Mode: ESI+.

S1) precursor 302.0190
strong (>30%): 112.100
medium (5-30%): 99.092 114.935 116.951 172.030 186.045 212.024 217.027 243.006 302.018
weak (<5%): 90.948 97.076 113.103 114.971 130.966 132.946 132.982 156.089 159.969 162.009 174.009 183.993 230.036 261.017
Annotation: No confident match or formula. Retention 5.8 min.

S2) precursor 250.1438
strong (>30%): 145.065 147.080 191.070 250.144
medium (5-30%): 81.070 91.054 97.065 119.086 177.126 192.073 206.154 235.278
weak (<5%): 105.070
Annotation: Composition C14H20NO3+; not identified further. Confidence 0.99. Retention 12.2 min.
Assigned peaks: 81.070: C6H9+; 91.054: C7H7+; 97.065: C6H9O+; 105.070: C8H9+; 119.086: C9H11+; 145.065: C10H9O+; 147.080: C10H11O+; 191.070: C11H11O3+ loss of C3H9N; 206.154: C13H20NO+ loss of CO2; 250.144: C14H20NO3+ precursor

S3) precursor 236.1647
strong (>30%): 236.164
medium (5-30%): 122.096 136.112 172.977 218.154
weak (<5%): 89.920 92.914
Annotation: Composition C14H22NO2+; not identified further. Confidence 1.00. Retention 4.2 min.
Assigned peaks: 122.096: C8H12N+; 136.112: C9H14N+; 218.154: C14H20NO+ loss of H2O; 236.164: C14H22NO2+ precursor
Candidates for C14H21NO2 [M+H]+, with the chance of each: 6-(2-phenylethylamino)hexanoic acid, O=C(O)CCCCCNCCc1ccccc1 (0.09); 6-hydroxy-N-(2-phenylethyl)hexanamide, O=C(CCCCCO)NCCc1ccccc1 (in silico) (0.05); none of these (0.86)

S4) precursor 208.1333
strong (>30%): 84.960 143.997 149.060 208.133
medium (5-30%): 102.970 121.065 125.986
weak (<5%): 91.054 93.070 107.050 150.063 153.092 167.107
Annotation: Composition C12H18NO2+; not identified further. Confidence 1.00. Retention 12.2 min.
Assigned peaks: 91.054: C7H7+; 93.070: C7H9+; 107.050: C7H7O+; 121.065: C8H9O+ loss of C4H9NO; 149.060: C9H9O2+ loss of C3H9N; 167.107: C10H15O2+ loss of C2H3N; 208.133: C12H18NO2+ precursor
Candidates for C12H17NO2 [M]+, with the chance of each: Phenylalanine betaine, C[N+](C)(C)C(Cc1ccccc1)C(=O)[O-] (0.12); none of these (0.88)

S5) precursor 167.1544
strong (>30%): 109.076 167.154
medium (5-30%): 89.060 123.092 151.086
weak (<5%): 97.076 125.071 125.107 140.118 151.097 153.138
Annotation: Composition C10H19N2+; not identified further. Confidence 0.99. Retention 4.3 min.
Assigned peaks: 97.076: C5H9N2+ loss of C5H10; 109.076: C6H9N2+ loss of C4H10; 123.092: C7H11N2+ loss of C3H8; 125.107: C7H13N2+ loss of C3H6; 153.138: C9H17N2+ loss of CH2; 167.154: C10H19N2+ precursor

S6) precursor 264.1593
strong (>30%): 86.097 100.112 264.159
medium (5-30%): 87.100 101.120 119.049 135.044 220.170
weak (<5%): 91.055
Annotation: Ion formula probably C15H22NO3+. Confidence 0.60. Retention 12.3 min.
Assigned peaks: 86.097: C5H12N+; 91.055: C7H7+; 100.112: C6H14N+; 119.049: C8H7O+; 135.044: C8H7O2+; 220.170: C14H22NO+ loss of CO2; 264.159: C15H22NO3+ precursor

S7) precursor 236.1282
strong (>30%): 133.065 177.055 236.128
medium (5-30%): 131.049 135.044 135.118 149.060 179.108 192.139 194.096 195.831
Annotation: Composition C13H18NO3+; not identified further. Confidence 1.00. Retention 12.1 min.
Assigned peaks: 131.049: C9H7O+; 133.065: C9H9O+; 135.044: C8H7O2+; 149.060: C9H9O2+ loss of C4H9NO; 177.055: C10H9O3+ loss of C3H9N; 179.108: C11H15O2+ loss of C2H3NO; 192.139: C12H18NO+ loss of CO2; 236.128: C13H18NO3+ precursor

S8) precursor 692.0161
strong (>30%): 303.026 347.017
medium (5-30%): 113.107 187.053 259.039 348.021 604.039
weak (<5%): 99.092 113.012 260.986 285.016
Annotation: No confident match or formula. Retention 5.8 min.

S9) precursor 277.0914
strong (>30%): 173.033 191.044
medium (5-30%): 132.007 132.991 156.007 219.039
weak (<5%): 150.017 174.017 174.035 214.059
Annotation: Unknown. Retention 4.1 min.

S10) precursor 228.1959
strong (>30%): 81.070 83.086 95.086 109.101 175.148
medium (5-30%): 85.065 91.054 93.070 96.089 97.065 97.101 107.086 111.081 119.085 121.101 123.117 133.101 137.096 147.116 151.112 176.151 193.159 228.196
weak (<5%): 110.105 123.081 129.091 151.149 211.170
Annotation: Composition C13H26NO2+; not identified further. Class: Fatty Acyls. Confidence 1.00. Retention 12.2 min.
Assigned peaks: 81.070: C6H9+; 83.086: C6H11+; 85.065: C5H9O+; 91.054: C7H7+; 93.070: C7H9+; 95.086: C7H11+; 97.065: C6H9O+; 97.101: C7H13+; 107.086: C8H11+; 109.101: C8H13+; 111.081: C7H11O+; 119.085: C9H11+; 121.101: C9H13+; 123.081: C8H11O+; 123.117: C9H15+; 129.091: C7H13O2+ loss of C6H13N; 133.101: C10H13+ loss of C3H13NO2; 147.116: C11H15+ loss of C2H11NO2; 151.112: C10H15O+ loss of C3H11NO; 175.148: C13H19+ loss of 2 H2O + NH3; 193.159: C13H21O+ loss of H2O + NH3; 228.196: C13H26NO2+ precursor

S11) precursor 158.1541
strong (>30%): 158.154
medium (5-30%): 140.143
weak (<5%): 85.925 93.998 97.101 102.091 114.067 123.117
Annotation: C9H20NO+; most likely C9H19NO as [M+H]+. No structure assigned. Confidence 0.89. Retention 4.1 min.
Assigned peaks: 97.101: C7H13+ loss of C2H7NO; 102.091: C5H12NO+ loss of C4H8; 123.117: C9H15+ loss of H2O + NH3; 140.143: C9H18N+ loss of H2O; 158.154: C9H20NO+ precursor
Candidates for C9H19NO [M+H]+, with the chance of each: Azacyclodecan-5-ol, OC1CCCCCNCCC1 (0.07); NC1CCCCC(O)CCC1 (in silico) (0.07); none of these (0.86)

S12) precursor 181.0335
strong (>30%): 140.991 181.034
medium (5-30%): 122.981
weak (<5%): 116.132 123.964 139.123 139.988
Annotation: Not annotated. Retention 4.3 min.

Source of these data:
MS platform: Q Exactive
Method: HILIC positive DDA Q Exactive
Run type: blank
Project: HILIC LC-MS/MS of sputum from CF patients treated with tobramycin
